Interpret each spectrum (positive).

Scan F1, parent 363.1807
strong (>30%): 299.1642 [C19H23O3+] 317.1748 [C19H25O4+] 345.1698 [C20H25O5+] 363.1789 [precursor]
medium (5-30%): 107.0855 [C8H11+] 109.0648 [C7H9O+] 133.1012 [C10H13+] 171.1166 [C13H15+] 257.1537 [C17H21O2+] 271.1693 [C18H23O2+] 281.1538 [C19H21O2+] 285.1488 [C18H21O3+] 327.1588 [C20H23O4+] 345.2081
Call: The ion is C20H27O6+. Estimated probability 1.00. Retention time: 7.0 min.

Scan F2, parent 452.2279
strong (>30%): 208.0954 371.1856 [C22H27O5+] 389.1967 [C22H29O6+] 399.1786 417.1910 [C23H29O7+] 435.2068
medium (5-30%): 207.0896 [C11H13NO3+•] 236.1010 325.1801 [C21H25O3+] 329.1756 [C20H25O4+] 353.1744 [C22H25O4+] 357.1699 [C21H25O5+] 389.1572 452.2307 [precursor]
Call: The ion is C23H34NO8+. Estimated probability 1.00. Retention time: 7.0 min.

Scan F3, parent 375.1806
strong (>30%): 311.1642 [C20H23O3+] 329.1748 [C20H25O4+] 339.1592 [C21H23O4+] 357.1703 [C21H25O5+] 375.1799 [precursor]
medium (5-30%): 95.0855 [C7H11+] 109.0648 [C7H9O+] 169.0860 [C9H13O3+] 173.0959 [C12H13O+] 269.1539 [C18H21O2+] 283.1693 [C19H23O2+] 315.1591 [C19H23O4+] 357.1321 357.2072
Call: The ion is C21H27O6+. Estimated probability 1.00. Retention time: 7.0 min.

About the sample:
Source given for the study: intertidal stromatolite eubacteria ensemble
Mass spectrometer: Q Exactive
Preparation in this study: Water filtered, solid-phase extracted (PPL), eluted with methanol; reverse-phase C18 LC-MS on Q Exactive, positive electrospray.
Extract: methanol (100%)
Setting: stromatolite barrage pool
Material: pool water (dissolved organic matter)
Site: S4
Method: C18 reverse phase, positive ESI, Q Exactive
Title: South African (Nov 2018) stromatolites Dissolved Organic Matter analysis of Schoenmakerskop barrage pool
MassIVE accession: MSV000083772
